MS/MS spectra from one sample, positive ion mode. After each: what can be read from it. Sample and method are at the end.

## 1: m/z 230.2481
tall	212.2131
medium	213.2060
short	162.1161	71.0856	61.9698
Ion formula C14H32NO+; adduct and structure open. Confidence 0.99. RT = 358 s.
Peak formulas, by exact mass: 71.0856 C5H11+

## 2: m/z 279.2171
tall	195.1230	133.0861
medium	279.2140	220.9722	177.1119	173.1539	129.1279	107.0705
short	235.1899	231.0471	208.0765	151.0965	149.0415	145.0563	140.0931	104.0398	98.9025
C14H31O5+; most likely C14H30O5 as [M+H]+. No structure assigned. Class: Organooxygen compounds. Confidence 0.97. RT = 224 s.
Ranked candidates for C14H30O5 [M+H]+: 2-[2-[2-(2-hexoxyethoxy)ethoxy]ethoxy]ethanol, CCCCCCOCCOCCOCCOCCO (in silico), p=0.13; 2-[2-[2-[2-(3-methylpentoxy)ethoxy]ethoxy]ethoxy]ethanol, CCC(C)CCOCCOCCOCCOCCO, p=0.06; 2-[2-[2-[2-(4-methylpentoxy)ethoxy]ethoxy]ethoxy]ethanol, CC(C)CCCOCCOCCOCCOCCO, p=0.03; none of these, p=0.78
Peak formulas, by exact mass: 107.0705 C4H11O3+; 129.1279 C8H17O+; 133.0861 C6H13O3+; 151.0965 C6H15O4+; 173.1539 C10H21O2+; 177.1119 C8H17O4+; 195.1230 C8H19O5+ (loss of C6H12); 279.2140 precursor

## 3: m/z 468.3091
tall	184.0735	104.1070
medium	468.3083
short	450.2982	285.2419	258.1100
lysophosphatidylcholine; LPC 14:0; C22H46NO7P; [M+H]+. RT = 379 s.
Peak formulas, by exact mass: 104.1070 C5H14NO+; 184.0735 C5H15NO4P+; 450.2982 C22H45NO6P+ (loss of H2O); 468.3083 precursor

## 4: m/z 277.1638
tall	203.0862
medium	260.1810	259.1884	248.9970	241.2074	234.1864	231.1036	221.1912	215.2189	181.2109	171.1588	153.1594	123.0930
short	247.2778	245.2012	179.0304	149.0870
No annotation. RT = 150 s

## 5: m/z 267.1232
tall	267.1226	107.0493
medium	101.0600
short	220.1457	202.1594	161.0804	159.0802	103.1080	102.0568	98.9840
Ion formula C14H19O5+; adduct and structure open. Confidence 0.99. RT = 254 s.
Peak formulas, by exact mass: 101.0600 C5H9O2+; 107.0493 C7H7O+; 159.0802 C11H11O+; 161.0804 C7H13O4+; 267.1226 precursor

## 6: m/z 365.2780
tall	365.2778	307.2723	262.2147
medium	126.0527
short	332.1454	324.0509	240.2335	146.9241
[M+Na]+ of C19H38N2O3: Lauramidopropyl betaine, CCCCCCCCCCCC(=O)NCCC[N+](C)(C)CC(=O)[O-], or an isomer much like it. Class: Carboxylic acids and derivatives. Confidence 0.94. RT = 278 s.
Ranked candidates for C19H38N2O3 [M+Na]+: Lauramidopropyl betaine, CCCCCCCCCCCC(=O)NCCC[N+](C)(C)CC(=O)[O-], p=0.94; none of these, p=0.06
Peak formulas, by exact mass: 126.0527 C4H9NNaO2+; 240.2335 C15H30NO+; 262.2147 C15H29NNaO+; 307.2723 C17H36N2NaO+ (loss of C2H2O2); 365.2778 precursor

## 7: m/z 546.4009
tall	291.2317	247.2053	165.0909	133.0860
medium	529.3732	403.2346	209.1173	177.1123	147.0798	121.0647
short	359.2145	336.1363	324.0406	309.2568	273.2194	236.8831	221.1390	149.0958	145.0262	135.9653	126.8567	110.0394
Ion formula C29H56NO8+; adduct and structure open. Confidence 1.00. RT = 358 s.
Peak formulas, by exact mass: 121.0647 C8H9O+; 147.0798 C10H11O+; 165.0909 C10H13O2+; 209.1173 C12H17O3+; 247.2053 C17H27O+; 291.2317 C19H31O2+; 403.2346 C20H35O8+; 529.3732 C29H53O8+ (loss of NH3)

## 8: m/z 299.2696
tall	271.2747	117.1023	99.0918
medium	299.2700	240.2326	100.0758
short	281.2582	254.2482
C17H35N2O2+; most likely C17H34N2O2 as [M+H]+. No structure assigned. Confidence 0.94. RT = 348 s.
Ranked candidates for C17H34N2O2 [M+H]+: CCCCCCCCCCCC(=O)NCCCN(C)C=O (in silico), p=0.08; CCCCCCCCCCCC(=O)NCCCCNC=O (in silico), p=0.03; none of these, p=0.89
Peak formulas, by exact mass: 99.0918 C5H11N2+; 100.0758 C5H10NO+; 117.1023 C5H13N2O+; 240.2326 C15H30NO+ (loss of C2H5NO); 254.2482 C16H32NO+ (loss of CH3NO); 271.2747 C16H35N2O+ (loss of CO); 281.2582 C17H33N2O+ (loss of H2O); 299.2700 precursor

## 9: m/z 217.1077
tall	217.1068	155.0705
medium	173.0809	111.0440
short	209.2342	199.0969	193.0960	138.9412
Formula only (level 4): C10H16O5, [M+H]+. RT = 48 s.
Peak formulas, by exact mass: 111.0440 C6H7O2+; 155.0705 C8H11O3+ (loss of C2H6O2); 173.0809 C8H13O4+ (loss of C2H4O); 199.0969 C10H15O4+ (loss of H2O); 217.1068 precursor

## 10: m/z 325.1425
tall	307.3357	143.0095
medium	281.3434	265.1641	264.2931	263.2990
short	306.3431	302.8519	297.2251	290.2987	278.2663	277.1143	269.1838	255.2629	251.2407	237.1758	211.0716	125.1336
Unknown. RT = 308 s

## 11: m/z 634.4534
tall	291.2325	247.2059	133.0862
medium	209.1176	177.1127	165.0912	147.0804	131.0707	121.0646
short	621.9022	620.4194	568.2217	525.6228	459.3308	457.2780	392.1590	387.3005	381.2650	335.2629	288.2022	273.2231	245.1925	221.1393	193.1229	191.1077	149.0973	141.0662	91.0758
[M+NH4]+ of C33H60O10: Nonoxynol-9, CCCCCCCCCc1ccc(OCCOCCOCCOCCOCCOCCOCCOCCOCCO)cc1, or an isomer much like it. Class: Phenol ethers. Confidence 0.99. RT = 407 s.
Ranked candidates for C33H60O10 [M+NH4]+: Nonoxynol-9, CCCCCCCCCc1ccc(OCCOCCOCCOCCOCCOCCOCCOCCOCCO)cc1, p=0.37; CCC(C)CC(C)(CC)c1ccc(OCCOCCOCCOCCOCCOCCOCCOCCOCCO)cc1, p=0.06; CCC(C)CCC(CC)c1ccc(OCCOCCOCCOCCOCCOCCOCCOCCOCCO)cc1, p=0.05; CCCCCCC(C)(C)c1ccc(OCCOCCOCCOCCOCCOCCOCCOCCOCCO)cc1, p=0.04; none of these, p=0.48
Peak formulas, by exact mass: 121.0646 C8H9O+; 131.0707 C6H11O3+; 133.0862 C6H13O3+; 147.0804 C10H11O+; 149.0973 C10H13O+; 165.0912 C10H13O2+; 177.1127 C8H17O4+; 191.1077 C12H15O2+; 193.1229 C12H17O2+; 209.1176 C12H17O3+; 247.2059 C17H27O+; 291.2325 C19H31O2+

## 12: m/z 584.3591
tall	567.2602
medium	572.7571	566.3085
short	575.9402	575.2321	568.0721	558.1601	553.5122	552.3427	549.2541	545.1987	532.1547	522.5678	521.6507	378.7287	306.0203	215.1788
Not annotated. RT = 136 s

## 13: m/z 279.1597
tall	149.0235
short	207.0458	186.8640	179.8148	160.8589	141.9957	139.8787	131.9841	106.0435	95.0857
C16H23O4+; most likely C16H22O4 as [M+H]+. No structure assigned. Class: Benzene and substituted derivatives. Confidence 0.96. RT = 363 s.
Ranked candidates for C16H22O4 [M+H]+: Dibutyl phthalate, CCCCOC(=O)c1ccccc1C(=O)OCCCC, p=0.47; Diisobutyl phthalate, CC(C)COC(=O)c1ccccc1C(=O)OCC(C)C, p=0.06; Octyl hydrogen phthalate, CCCCCCCCOC(=O)c1ccccc1C(=O)O, p=0.04; none of these, p=0.43
Peak formulas, by exact mass: 95.0857 C7H11+; 149.0235 C8H5O3+

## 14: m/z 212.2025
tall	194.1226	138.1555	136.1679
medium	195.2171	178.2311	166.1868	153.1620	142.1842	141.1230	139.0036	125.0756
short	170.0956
Not annotated. RT = 79 s

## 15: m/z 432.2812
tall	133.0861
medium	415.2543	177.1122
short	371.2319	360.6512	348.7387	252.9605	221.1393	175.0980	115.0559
Best structure, with high confidence: Nonaethylene glycol, OCCOCCOCCOCCOCCOCCOCCOCCOCCO (C18H38O10, [M+NH4]+). Class: Organooxygen compounds. Confidence 0.92. RT = 138 s.
Ranked candidates for C18H38O10 [M+NH4]+: Nonaethylene glycol, OCCOCCOCCOCCOCCOCCOCCOCCOCCO, p=0.92; none of these, p=0.08
Peak formulas, by exact mass: 133.0861 C6H13O3+; 177.1122 C8H17O4+; 221.1393 C10H21O5+; 415.2543 C18H39O10+ (loss of NH3)

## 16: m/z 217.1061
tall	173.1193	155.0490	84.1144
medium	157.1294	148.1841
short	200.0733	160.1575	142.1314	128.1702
Unassigned. RT = 159 s

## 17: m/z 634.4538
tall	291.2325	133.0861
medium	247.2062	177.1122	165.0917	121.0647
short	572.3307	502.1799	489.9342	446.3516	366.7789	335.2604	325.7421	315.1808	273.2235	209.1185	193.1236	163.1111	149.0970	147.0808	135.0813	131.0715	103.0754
[M+NH4]+ of C33H60O10: Nonoxynol-9, CCCCCCCCCc1ccc(OCCOCCOCCOCCOCCOCCOCCOCCOCCO)cc1, or an isomer much like it. Class: Phenol ethers. Confidence 1.00. RT = 388 s.
Ranked candidates for C33H60O10 [M+NH4]+: Nonoxynol-9, CCCCCCCCCc1ccc(OCCOCCOCCOCCOCCOCCOCCOCCOCCO)cc1, p=0.38; CCC(C)CC(C)(CC)c1ccc(OCCOCCOCCOCCOCCOCCOCCOCCOCCO)cc1, p=0.06; CCC(C)CCC(CC)c1ccc(OCCOCCOCCOCCOCCOCCOCCOCCOCCO)cc1, p=0.05; CCCCCCC(C)(C)c1ccc(OCCOCCOCCOCCOCCOCCOCCOCCOCCO)cc1, p=0.04; none of these, p=0.47
Peak formulas, by exact mass: 121.0647 C8H9O+; 133.0861 C6H13O3+; 135.0813 C9H11O+; 147.0808 C10H11O+; 149.0970 C10H13O+; 165.0917 C10H13O2+; 177.1122 C8H17O4+; 193.1236 C12H17O2+; 209.1185 C12H17O3+; 247.2062 C17H27O+; 291.2325 C19H31O2+

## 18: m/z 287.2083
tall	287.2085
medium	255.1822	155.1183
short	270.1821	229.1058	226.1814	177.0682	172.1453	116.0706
Formula only (level 4): C13H26N4O3, [M+H]+. RT = 162 s.
Peak formulas, by exact mass: 116.0706 C5H10NO2+; 155.1183 C8H15N2O+; 172.1453 C8H18N3O+; 255.1822 C12H23N4O2+ (loss of CH4O); 287.2085 precursor

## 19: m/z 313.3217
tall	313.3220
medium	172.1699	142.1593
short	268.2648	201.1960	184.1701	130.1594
C19H41N2O+; most likely C19H40N2O as [M+H]+. No structure assigned. Class: Carboxylic acids and derivatives. Confidence 1.00. RT = 402 s.
Ranked candidates for C19H40N2O [M+H]+: CCCCCCCCNCCC(=O)NCCCCCCCC (in silico), p=0.10; none of these, p=0.90
Peak formulas, by exact mass: 130.1594 C8H20N+; 142.1593 C9H20N+; 172.1699 C10H22NO+; 268.2648 C17H34NO+ (loss of C2H7N); 313.3220 precursor

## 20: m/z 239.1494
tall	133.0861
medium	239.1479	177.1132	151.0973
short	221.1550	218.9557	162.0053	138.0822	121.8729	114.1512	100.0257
Best structure, with high confidence: pentaethylene glycol, OCCOCCOCCOCCOCCO (C10H22O6, [M+H]+). Class: Organooxygen compounds. Confidence 0.91. RT = 153 s.
Ranked candidates for C10H22O6 [M+H]+: pentaethylene glycol, OCCOCCOCCOCCOCCO, p=0.91; none of these, p=0.09
Peak formulas, by exact mass: 133.0861 C6H13O3+; 151.0973 C6H15O4+ (loss of C4H8O2); 177.1132 C8H17O4+ (loss of C2H6O2); 239.1479 precursor

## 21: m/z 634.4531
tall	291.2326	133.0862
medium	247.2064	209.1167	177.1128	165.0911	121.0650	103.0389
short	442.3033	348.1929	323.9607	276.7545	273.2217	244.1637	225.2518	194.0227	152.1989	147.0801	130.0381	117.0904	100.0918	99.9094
[M+NH4]+ of C33H60O10: Nonoxynol-9, CCCCCCCCCc1ccc(OCCOCCOCCOCCOCCOCCOCCOCCOCCO)cc1, or an isomer much like it. Class: Phenol ethers. Confidence 0.98. RT = 377 s.
Ranked candidates for C33H60O10 [M+NH4]+: Nonoxynol-9, CCCCCCCCCc1ccc(OCCOCCOCCOCCOCCOCCOCCOCCOCCO)cc1, p=0.37; CCC(C)CC(C)(CC)c1ccc(OCCOCCOCCOCCOCCOCCOCCOCCOCCO)cc1, p=0.06; CCC(C)CCC(CC)c1ccc(OCCOCCOCCOCCOCCOCCOCCOCCOCCO)cc1, p=0.05; CCCCCCC(C)(C)c1ccc(OCCOCCOCCOCCOCCOCCOCCOCCOCCO)cc1, p=0.04; none of these, p=0.48
Peak formulas, by exact mass: 103.0389 C4H7O3+; 121.0650 C8H9O+; 133.0862 C6H13O3+; 147.0801 C10H11O+; 165.0911 C10H13O2+; 177.1128 C8H17O4+; 209.1167 C12H17O3+; 247.2064 C17H27O+; 273.2217 C19H29O+; 291.2326 C19H31O2+

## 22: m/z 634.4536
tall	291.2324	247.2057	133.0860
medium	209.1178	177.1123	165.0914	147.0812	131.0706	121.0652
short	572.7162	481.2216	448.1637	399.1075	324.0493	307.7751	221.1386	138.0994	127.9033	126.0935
[M+NH4]+ of C33H60O10: Nonoxynol-9, CCCCCCCCCc1ccc(OCCOCCOCCOCCOCCOCCOCCOCCOCCO)cc1, or an isomer much like it. Class: Phenol ethers. Confidence 0.98. RT = 342 s.
Ranked candidates for C33H60O10 [M+NH4]+: Nonoxynol-9, CCCCCCCCCc1ccc(OCCOCCOCCOCCOCCOCCOCCOCCOCCO)cc1, p=0.37; CCC(C)CC(C)(CC)c1ccc(OCCOCCOCCOCCOCCOCCOCCOCCOCCO)cc1, p=0.06; CCC(C)CCC(CC)c1ccc(OCCOCCOCCOCCOCCOCCOCCOCCOCCO)cc1, p=0.05; CCCCCCC(C)(C)c1ccc(OCCOCCOCCOCCOCCOCCOCCOCCOCCO)cc1, p=0.04; none of these, p=0.48
Peak formulas, by exact mass: 121.0652 C8H9O+; 131.0706 C6H11O3+; 133.0860 C6H13O3+; 147.0812 C10H11O+; 165.0914 C10H13O2+; 177.1123 C8H17O4+; 209.1178 C12H17O3+; 221.1386 C10H21O5+; 247.2057 C17H27O+; 291.2324 C19H31O2+

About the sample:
Organism: Homo sapiens
Acquired on: LTQ Orbitrap Velos
Time: 48 h
Treatment: viral protein NSP1 plasmid
Material: cells
Strain: HEK293T
Dataset: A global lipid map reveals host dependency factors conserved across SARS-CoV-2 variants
